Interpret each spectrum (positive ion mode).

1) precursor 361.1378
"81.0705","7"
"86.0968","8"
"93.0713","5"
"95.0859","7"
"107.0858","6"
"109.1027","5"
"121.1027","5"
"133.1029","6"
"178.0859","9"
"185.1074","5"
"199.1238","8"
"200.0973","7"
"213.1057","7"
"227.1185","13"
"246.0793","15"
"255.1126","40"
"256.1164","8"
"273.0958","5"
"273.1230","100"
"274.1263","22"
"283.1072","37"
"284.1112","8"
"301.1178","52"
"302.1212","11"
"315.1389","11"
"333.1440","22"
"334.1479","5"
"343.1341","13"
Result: Ion C18H21N2O6+, likely [M+H]+ of C18H20N2O6; structure open. Observed at 2.8 min.
Candidates for C18H20N2O6 [M+H]+, with the chance of each: 9% CC1=C(CCC(=O)O)C(=Cc2[nH]c(C=O)c(C)c2CCC(=O)O)NC1=O (in silico); 3% Cc1c(-c2[nH]c(C=O)c(CCC(=O)O)c2C)[nH]c(C=O)c1CCC(=O)O (in silico); 3% Cc1c(C=O)[nH]c(-c2[nH]c(C=O)c(C)c2CCC(=O)O)c1CCC(=O)O (in silico); 85% other
Peak formulas, by exact mass: 81.0705 = C6H9+; 86.0968 = C5H12N+; 95.0859 = C7H11+; 107.0858 = C8H11+; 178.0859 = C10H12NO2+; 185.1074 = C12H13N2+; 199.1238 = C13H15N2+; 227.1185 = C14H15N2O+; 246.0793 = C16H10N2O+•; 255.1126 = C15H15N2O2+; 273.1230 = C15H17N2O3+ loss of C3H4O3; 283.1072 = C16H15N2O3+ loss of C2H6O3; 301.1178 = C16H17N2O4+ loss of C2H4O2; 333.1440 = C17H21N2O5+ loss of CO

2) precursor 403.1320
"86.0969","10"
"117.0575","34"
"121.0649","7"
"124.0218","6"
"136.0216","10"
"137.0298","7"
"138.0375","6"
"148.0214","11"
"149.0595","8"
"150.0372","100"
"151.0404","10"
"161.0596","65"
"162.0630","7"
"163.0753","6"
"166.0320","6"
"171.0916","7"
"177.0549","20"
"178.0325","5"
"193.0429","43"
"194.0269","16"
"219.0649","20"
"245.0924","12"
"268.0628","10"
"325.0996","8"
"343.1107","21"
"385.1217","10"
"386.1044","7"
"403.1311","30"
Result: Ion C20H23N2O5S+, likely [M+H]+ of C20H22N2O5S; structure open. Observed at 2.5 min.
Peak formulas, by exact mass: 86.0969 = C5H12N+; 117.0575 = C8H7N+•; 121.0649 = C8H9O+; 124.0218 = C6H6NS+; 136.0216 = C7H6NS+; 138.0375 = C7H8NS+; 148.0214 = C8H6NS+; 149.0595 = C9H9O2+; 150.0372 = C8H8NS+; 161.0596 = C10H9O2+; 163.0753 = C10H11O2+; 166.0320 = C8H8NOS+; 171.0916 = C11H11N2+; 177.0549 = C10H9O3+; 178.0325 = C9H8NOS+; 193.0429 = C9H9N2OS+; 194.0269 = C9H8NO2S+; 219.0649 = C12H11O4+; 245.0924 = C13H13N2O3+; 325.0996 = C18H17N2O2S+ loss of C2H6O3; 343.1107 = C18H19N2O3S+ loss of C2H4O2; 385.1217 = C20H21N2O4S+ loss of H2O; 386.1044 = C20H20NO5S+ loss of NH3; 403.1311 = C20H23N2O5S+ precursor

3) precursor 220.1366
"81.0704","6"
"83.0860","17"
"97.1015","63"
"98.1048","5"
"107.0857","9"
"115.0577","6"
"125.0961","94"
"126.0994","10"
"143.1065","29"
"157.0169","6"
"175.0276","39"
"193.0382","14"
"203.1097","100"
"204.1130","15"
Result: Composition C10H22NO2S+; not identified further. Observed at 2.8 min.
Peak formulas, by exact mass: 81.0704 = C6H9+; 83.0860 = C6H11+; 97.1015 = C7H13+; 107.0857 = C8H11+; 115.0577 = C6H11S+; 125.0961 = C8H13O+ loss of C2H9NOS; 143.1065 = C8H15O2+ loss of C2H7NS; 203.1097 = C10H19O2S+ loss of NH3

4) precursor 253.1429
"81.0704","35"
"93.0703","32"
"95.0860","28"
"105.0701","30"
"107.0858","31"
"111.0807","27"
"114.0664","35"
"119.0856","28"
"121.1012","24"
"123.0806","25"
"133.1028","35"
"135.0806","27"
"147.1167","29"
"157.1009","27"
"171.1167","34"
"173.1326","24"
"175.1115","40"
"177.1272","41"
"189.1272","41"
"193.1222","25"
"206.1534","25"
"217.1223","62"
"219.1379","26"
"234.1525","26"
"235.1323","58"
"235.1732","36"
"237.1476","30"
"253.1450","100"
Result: Ion C14H21O4+, likely [M+H]+ of C14H20O4; structure open. Observed at 2.6 min.
Peak formulas, by exact mass: 81.0704 = C6H9+; 93.0703 = C7H9+; 95.0860 = C7H11+; 105.0701 = C8H9+; 107.0858 = C8H11+; 111.0807 = C7H11O+; 119.0856 = C9H11+; 123.0806 = C8H11O+; 135.0806 = C9H11O+; 157.1009 = C12H13+ loss of C2H8O4; 171.1167 = C13H15+ loss of CH6O4; 173.1326 = C13H17+ loss of CH4O4; 175.1115 = C12H15O+ loss of C2H6O3; 177.1272 = C12H17O+ loss of C2H4O3; 189.1272 = C13H17O+ loss of CH2O2 + H2O; 193.1222 = C12H17O2+ loss of C2H4O2; 217.1223 = C14H17O2+ loss of 2 H2O; 235.1323 = C14H19O3+ loss of H2O; 253.1450 = C14H21O4+ precursor

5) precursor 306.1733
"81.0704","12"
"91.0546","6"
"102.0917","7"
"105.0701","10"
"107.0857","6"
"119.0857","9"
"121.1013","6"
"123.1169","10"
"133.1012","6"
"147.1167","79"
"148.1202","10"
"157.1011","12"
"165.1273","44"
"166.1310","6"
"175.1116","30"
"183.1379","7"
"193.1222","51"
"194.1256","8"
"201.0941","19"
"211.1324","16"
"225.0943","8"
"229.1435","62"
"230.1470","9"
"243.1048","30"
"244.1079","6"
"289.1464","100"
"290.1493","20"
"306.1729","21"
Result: Precursor ion composition C14H28NO4S+; no structure assigned. Observed at 2.9 min.
Peak formulas, by exact mass: 81.0704 = C6H9+; 91.0546 = C7H7+; 102.0917 = C5H12NO+; 105.0701 = C8H9+; 107.0857 = C8H11+; 119.0857 = C9H11+; 123.1169 = C9H15+; 157.1011 = C12H13+; 165.1273 = C11H17O+; 175.1116 = C12H15O+; 183.1379 = C11H19O2+; 193.1222 = C12H17O2+; 201.0941 = C10H17O2S+; 211.1324 = C12H19O3+ loss of C2H9NOS; 225.0943 = C12H17O2S+ loss of C2H11NO2; 229.1435 = C12H21O4+ loss of C2H7NS; 243.1048 = C12H19O3S+ loss of C2H9NO; 289.1464 = C14H25O4S+ loss of NH3; 306.1729 = C14H28NO4S+ precursor

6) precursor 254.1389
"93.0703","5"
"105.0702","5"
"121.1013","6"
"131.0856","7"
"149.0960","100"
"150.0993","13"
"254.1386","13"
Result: Composition C13H20NO4+; not identified further. This ion alone may not settle the call. Observed at 2.9 min.
Peak formulas, by exact mass: 93.0703 = C7H9+; 105.0702 = C8H9+; 131.0856 = C10H11+; 149.0960 = C10H13O+; 254.1386 = C13H20NO4+ precursor

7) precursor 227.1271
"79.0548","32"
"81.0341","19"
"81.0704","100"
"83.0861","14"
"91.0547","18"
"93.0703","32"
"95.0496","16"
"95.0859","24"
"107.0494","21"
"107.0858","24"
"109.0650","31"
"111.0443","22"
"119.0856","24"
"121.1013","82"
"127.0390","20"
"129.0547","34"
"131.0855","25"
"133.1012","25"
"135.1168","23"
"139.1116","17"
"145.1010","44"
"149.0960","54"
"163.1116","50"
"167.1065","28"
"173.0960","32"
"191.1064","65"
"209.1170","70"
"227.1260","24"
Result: Composition C12H19O4+; not identified further. Observed at 2.9 min.
Peak formulas, by exact mass: 79.0548 = C6H7+; 81.0341 = C5H5O+; 81.0704 = C6H9+; 83.0861 = C6H11+; 91.0547 = C7H7+; 93.0703 = C7H9+; 95.0496 = C6H7O+; 95.0859 = C7H11+; 107.0494 = C7H7O+; 107.0858 = C8H11+; 109.0650 = C7H9O+; 111.0443 = C6H7O2+; 119.0856 = C9H11+; 127.0390 = C6H7O3+; 129.0547 = C6H9O3+ loss of C6H10O; 131.0855 = C10H11+ loss of C2H8O4; 139.1116 = C9H15O+ loss of C3H4O3; 149.0960 = C10H13O+ loss of C2H6O3; 163.1116 = C11H15O+ loss of CH2O2 + H2O; 167.1065 = C10H15O2+ loss of C2H4O2; 173.0960 = C12H13O+ loss of 3 H2O; 191.1064 = C12H15O2+ loss of 2 H2O; 209.1170 = C12H17O3+ loss of H2O; 227.1260 = C12H19O4+ precursor

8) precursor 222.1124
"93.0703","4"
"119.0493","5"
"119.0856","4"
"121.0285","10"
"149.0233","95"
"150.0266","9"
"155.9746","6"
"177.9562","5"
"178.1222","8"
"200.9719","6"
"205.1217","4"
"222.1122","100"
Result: Composition C12H16NO3+; not identified further. Class: Benzene and substituted derivatives. Observed at 2.8 min.
Peak formulas, by exact mass: 93.0703 = C7H9+; 119.0493 = C8H7O+; 119.0856 = C9H11+; 121.0285 = C7H5O2+; 149.0233 = C8H5O3+ loss of C4H11N; 178.1222 = C11H16NO+ loss of CO2; 222.1122 = C12H16NO3+ precursor

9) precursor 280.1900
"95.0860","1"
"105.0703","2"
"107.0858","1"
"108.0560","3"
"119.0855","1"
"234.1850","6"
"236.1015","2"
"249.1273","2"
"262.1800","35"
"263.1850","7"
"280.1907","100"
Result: Ion C16H26NO3+, likely [M+H]+ of C16H25NO3; structure open. Observed at 2.9 min.
Candidates for C16H25NO3 [M+H]+, with the chance of each: 7% 11-(5-formyl-1H-pyrrol-2-yl)undecanoic acid, O=Cc1ccc(CCCCCCCCCCC(=O)O)[nH]1; 3% CC1CC2CC34C(O)CCCN3CCCC2(O)C(=O)C14; 90% other
Peak formulas, by exact mass: 95.0860 = C7H11+; 105.0703 = C8H9+; 107.0858 = C8H11+; 119.0855 = C9H11+; 234.1850 = C15H24NO+ loss of CH2O2; 262.1800 = C16H24NO2+ loss of H2O; 280.1907 = C16H26NO3+ precursor

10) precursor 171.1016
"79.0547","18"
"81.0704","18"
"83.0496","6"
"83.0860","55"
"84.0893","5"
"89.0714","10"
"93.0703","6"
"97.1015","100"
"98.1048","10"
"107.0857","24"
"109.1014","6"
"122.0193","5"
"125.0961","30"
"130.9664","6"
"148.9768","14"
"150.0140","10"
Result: Composition C9H15O3+; not identified further. Observed at 2.7 min.
Peak formulas, by exact mass: 79.0547 = C6H7+ loss of C3H8O3; 81.0704 = C6H9+ loss of C3H6O3; 83.0496 = C5H7O+ loss of C4H8O2; 83.0860 = C6H11+ loss of C3H4O3; 93.0703 = C7H9+ loss of C2H6O3; 97.1015 = C7H13+ loss of C2H2O3; 107.0857 = C8H11+ loss of CH2O2 + H2O; 109.1014 = C8H13+ loss of CH2O3; 125.0961 = C8H13O+ loss of CH2O2

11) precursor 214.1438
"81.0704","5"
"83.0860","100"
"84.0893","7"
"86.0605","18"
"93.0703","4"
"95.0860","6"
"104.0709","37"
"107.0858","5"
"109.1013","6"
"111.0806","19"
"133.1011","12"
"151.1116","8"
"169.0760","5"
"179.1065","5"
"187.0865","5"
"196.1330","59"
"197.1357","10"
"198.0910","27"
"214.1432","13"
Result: Composition C11H20NO3+; not identified further. Class: Carboxylic acids and derivatives. Observed at 2.7 min.
Peak formulas, by exact mass: 81.0704 = C6H9+; 83.0860 = C6H11+; 86.0605 = C4H8NO+; 93.0703 = C7H9+; 95.0860 = C7H11+; 104.0709 = C4H10NO2+; 107.0858 = C8H11+; 109.1013 = C8H13+; 111.0806 = C7H11O+; 151.1116 = C10H15O+ loss of CH5NO2; 179.1065 = C11H15O2+ loss of H2O + NH3; 196.1330 = C11H18NO2+ loss of H2O; 214.1432 = C11H20NO3+ precursor

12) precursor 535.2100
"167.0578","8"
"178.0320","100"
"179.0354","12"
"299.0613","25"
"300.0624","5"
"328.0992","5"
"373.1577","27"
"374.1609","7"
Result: Ion C26H35N2O8S+, likely [M+H]+ of C26H34N2O8S; structure open. Class: Benzothiazepines. Observed at 2.7 min.
Candidates for C26H34N2O8S [M+H]+, with the chance of each: 20% COc1ccc(C2Sc3ccccc3N(CCN(C)C)C(=O)C2OC2OC(CO)C(O)C(O)C2O)cc1 (in silico); 80% other
Peak formulas, by exact mass: 178.0320 = C9H8NOS+; 299.0613 = C16H13NO3S+•; 328.0992 = C18H18NO3S+; 373.1577 = C20H25N2O3S+

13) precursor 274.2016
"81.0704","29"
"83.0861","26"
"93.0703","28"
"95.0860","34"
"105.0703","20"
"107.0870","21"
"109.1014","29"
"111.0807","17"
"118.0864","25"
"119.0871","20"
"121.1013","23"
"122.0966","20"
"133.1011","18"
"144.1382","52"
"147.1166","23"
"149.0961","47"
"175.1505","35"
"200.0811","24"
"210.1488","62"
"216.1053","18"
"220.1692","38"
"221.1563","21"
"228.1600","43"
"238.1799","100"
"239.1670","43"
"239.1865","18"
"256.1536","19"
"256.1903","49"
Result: Ion C14H28NO4+, likely [M+H]+ of C14H27NO4; structure open. Observed at 2.7 min.
Peak formulas, by exact mass: 81.0704 = C6H9+; 83.0861 = C6H11+; 93.0703 = C7H9+; 95.0860 = C7H11+; 105.0703 = C8H9+; 109.1014 = C8H13+; 111.0807 = C7H11O+; 118.0864 = C5H12NO2+; 122.0966 = C8H12N+; 144.1382 = C8H18NO+; 149.0961 = C10H13O+; 210.1488 = C12H20NO2+ loss of C2H8O2; 220.1692 = C14H22NO+ loss of 3 H2O; 228.1600 = C12H22NO3+ loss of C2H6O; 238.1799 = C14H24NO2+ loss of 2 H2O; 256.1903 = C14H26NO3+ loss of H2O

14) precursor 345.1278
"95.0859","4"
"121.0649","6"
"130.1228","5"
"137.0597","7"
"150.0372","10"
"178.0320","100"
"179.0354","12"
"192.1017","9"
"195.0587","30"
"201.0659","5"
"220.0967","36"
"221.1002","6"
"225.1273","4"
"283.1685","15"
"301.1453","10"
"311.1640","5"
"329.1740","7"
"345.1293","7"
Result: Ion C18H21N2O3S+, likely [M+H]+ of C18H20N2O3S; structure open. Class: Benzothiazepines. Observed at 2.9 min.
Candidates for C18H20N2O3S [M+H]+, with the chance of each: 22% COc1ccc(C2Sc3ccccc3N(CCN)C(=O)C2O)cc1 (in silico); 78% other
Peak formulas, by exact mass: 95.0859 = C7H11+; 121.0649 = C8H9O+; 137.0597 = C8H9O2+; 150.0372 = C8H8NS+; 178.0320 = C9H8NOS+; 192.1017 = C11H14NO2+; 195.0587 = C9H11N2OS+; 201.0659 = C11H9N2O2+; 220.0967 = C12H14NO3+; 225.1273 = C16H17O+; 345.1293 = C18H21N2O3S+ precursor

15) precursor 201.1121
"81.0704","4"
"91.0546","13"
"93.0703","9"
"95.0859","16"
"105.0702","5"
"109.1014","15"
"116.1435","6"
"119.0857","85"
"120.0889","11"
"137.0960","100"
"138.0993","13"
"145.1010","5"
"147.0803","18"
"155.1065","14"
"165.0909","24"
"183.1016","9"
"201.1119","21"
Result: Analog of Hydroxysebacic acid (O=C(O)CCCCCCC(O)CC(=O)O); mass difference -18.0106, -H2O. That gives C10H17O4+. Reads as water lost: an anhydro form, or an in-source dehydration ion of the same compound. The formula is firmer than the structure. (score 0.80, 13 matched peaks). Observed at 2.9 min.
Peak formulas, by exact mass: 91.0546 = C7H7+; 93.0703 = C7H9+; 95.0859 = C7H11+; 105.0702 = C8H9+ loss of C2H8O4; 109.1014 = C8H13+ loss of C2H4O4; 119.0857 = C9H11+ loss of CH6O4; 137.0960 = C9H13O+ loss of CH2O2 + H2O; 147.0803 = C10H11O+ loss of 3 H2O; 155.1065 = C9H15O2+ loss of CH2O2; 165.0909 = C10H13O2+ loss of 2 H2O; 183.1016 = C10H15O3+ loss of H2O; 201.1119 = C10H17O4+ precursor

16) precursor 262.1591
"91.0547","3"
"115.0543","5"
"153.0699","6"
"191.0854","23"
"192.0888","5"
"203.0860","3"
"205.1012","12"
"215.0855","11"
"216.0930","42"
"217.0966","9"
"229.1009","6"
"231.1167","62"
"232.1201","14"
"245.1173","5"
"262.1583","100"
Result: Composition C19H20N+; not identified further. Class: Dibenzocycloheptenes. Observed at 2.7 min.
Peak formulas, by exact mass: 91.0547 = C7H7+; 115.0543 = C9H7+; 153.0699 = C12H9+; 191.0854 = C15H11+ loss of C4H9N; 203.0860 = C16H11+ loss of C3H9N; 205.1012 = C16H13+ loss of C3H7N; 216.0930 = C17H12+•; 231.1167 = C18H15+ loss of CH5N; 262.1583 = C19H20N+ precursor

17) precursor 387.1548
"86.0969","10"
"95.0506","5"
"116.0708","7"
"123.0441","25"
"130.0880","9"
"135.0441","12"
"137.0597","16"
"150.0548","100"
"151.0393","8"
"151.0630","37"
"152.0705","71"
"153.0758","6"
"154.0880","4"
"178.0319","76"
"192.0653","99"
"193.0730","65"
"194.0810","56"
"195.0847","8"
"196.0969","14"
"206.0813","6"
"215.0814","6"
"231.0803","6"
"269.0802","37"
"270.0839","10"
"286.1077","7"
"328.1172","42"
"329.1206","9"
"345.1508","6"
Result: Composition C20H23N2O6+; not identified further. Class: Benzodioxanes. Observed at 2.6 min.
Peak formulas, by exact mass: 86.0969 = C5H12N+; 116.0708 = C5H10NO2+; 123.0441 = C7H7O2+; 135.0441 = C8H7O2+; 137.0597 = C8H9O2+; 150.0548 = C8H8NO2+; 151.0393 = C8H7O3+; 151.0630 = C8H9NO2+•; 152.0705 = C8H10NO2+; 192.0653 = C10H10NO3+; 193.0730 = C10H11NO3+•; 194.0810 = C10H12NO3+; 196.0969 = C10H14NO3+; 206.0813 = C11H12NO3+; 215.0814 = C12H11N2O2+; 231.0803 = C17H11O+; 269.0802 = C16H13O4+; 286.1077 = C16H16NO4+; 328.1172 = C18H18NO5+ loss of C2H5NO

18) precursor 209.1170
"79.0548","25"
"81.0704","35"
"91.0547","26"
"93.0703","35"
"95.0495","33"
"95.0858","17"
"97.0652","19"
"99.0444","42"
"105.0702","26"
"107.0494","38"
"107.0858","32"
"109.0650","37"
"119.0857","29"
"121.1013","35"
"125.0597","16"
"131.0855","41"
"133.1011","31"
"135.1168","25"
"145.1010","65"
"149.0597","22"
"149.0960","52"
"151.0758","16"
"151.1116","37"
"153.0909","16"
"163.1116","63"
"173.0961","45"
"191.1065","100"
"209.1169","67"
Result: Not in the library, but it fragments like 8-[3-oxo-2-[(E)-pent-2-enyl]cyclopenten-1-yl]octanoic acid (CCC=CCC1=C(CCCCCCCC(=O)O)CCC1=O) offset by -84.0939 = -C6H12. Formula C12H16O3, [M+H]+. The link is tentative. Observed at 2.9 min.
Peak formulas, by exact mass: 79.0548 = C6H7+; 81.0704 = C6H9+; 91.0547 = C7H7+; 93.0703 = C7H9+; 95.0495 = C6H7O+; 95.0858 = C7H11+; 97.0652 = C6H9O+; 105.0702 = C8H9+; 107.0494 = C7H7O+; 107.0858 = C8H11+; 109.0650 = C7H9O+; 119.0857 = C9H11+ loss of C3H6O3; 131.0855 = C10H11+ loss of C2H6O3; 149.0597 = C9H9O2+ loss of C3H8O; 149.0960 = C10H13O+ loss of C2H4O2; 163.1116 = C11H15O+ loss of CH2O2; 173.0961 = C12H13O+ loss of 2 H2O; 191.1065 = C12H15O2+ loss of H2O; 209.1169 = C12H17O3+ precursor

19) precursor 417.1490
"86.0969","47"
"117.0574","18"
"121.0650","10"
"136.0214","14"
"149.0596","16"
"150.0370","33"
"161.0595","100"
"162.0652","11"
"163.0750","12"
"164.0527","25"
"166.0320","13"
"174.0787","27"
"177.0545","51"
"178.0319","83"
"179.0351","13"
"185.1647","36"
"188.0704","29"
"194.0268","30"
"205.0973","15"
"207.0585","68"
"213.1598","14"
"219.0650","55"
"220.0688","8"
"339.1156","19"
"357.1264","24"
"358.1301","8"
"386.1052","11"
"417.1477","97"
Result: Ion C21H25N2O5S+, likely [M+H]+ of C21H24N2O5S; structure open. Class: Benzothiazepines. Observed at 2.6 min.
Peak formulas, by exact mass: 86.0969 = C5H12N+; 117.0574 = C8H7N+•; 121.0650 = C8H9O+; 136.0214 = C7H6NS+; 149.0596 = C9H9O2+; 150.0370 = C8H8NS+; 161.0595 = C10H9O2+; 163.0750 = C10H11O2+; 164.0527 = C9H10NS+; 166.0320 = C8H8NOS+; 174.0787 = C10H10N2O+•; 177.0545 = C10H9O3+; 178.0319 = C9H8NOS+; 188.0704 = C11H10NO2+; 194.0268 = C9H8NO2S+; 205.0973 = C11H13N2O2+; 207.0585 = C10H11N2OS+; 219.0650 = C12H11O4+; 339.1156 = C19H19N2O2S+ loss of C2H6O3; 357.1264 = C19H21N2O3S+ loss of C2H4O2; 386.1052 = C20H20NO5S+ loss of CH5N; 417.1477 = C21H25N2O5S+ precursor

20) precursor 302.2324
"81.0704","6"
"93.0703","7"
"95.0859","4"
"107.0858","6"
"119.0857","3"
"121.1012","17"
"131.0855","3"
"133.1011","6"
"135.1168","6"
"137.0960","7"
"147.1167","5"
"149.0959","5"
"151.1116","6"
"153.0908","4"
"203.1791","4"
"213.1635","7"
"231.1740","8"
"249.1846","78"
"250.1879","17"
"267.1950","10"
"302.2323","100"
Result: Ion C16H32NO4+, likely [M+NH4]+ of C16H28O4; structure open. Observed at 2.8 min.
Peak formulas, by exact mass: 81.0704 = C6H9+; 93.0703 = C7H9+; 95.0859 = C7H11+; 107.0858 = C8H11+; 119.0857 = C9H11+; 131.0855 = C10H11+; 137.0960 = C9H13O+; 149.0959 = C10H13O+; 151.1116 = C10H15O+; 153.0908 = C9H13O2+; 203.1791 = C15H23+ loss of CH9NO4; 213.1635 = C16H21+ loss of H11NO4; 231.1740 = C16H23O+ loss of H9NO3; 249.1846 = C16H25O2+ loss of 2 H2O + NH3; 267.1950 = C16H27O3+ loss of H2O + NH3; 302.2323 = C16H32NO4+ precursor

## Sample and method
Organism listed for the study: Homo sapiens
Acquired on: Q Exactive
Preparation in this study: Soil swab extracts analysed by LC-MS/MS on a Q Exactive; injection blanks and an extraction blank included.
Setting: pine forest
Health: post rupture
Time: 10 days since placement
Material: soil beneath corpse left hip
Treatment: corpse decomposition
Title: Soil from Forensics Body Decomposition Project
Tags: Corpse, Swab, Decomposition
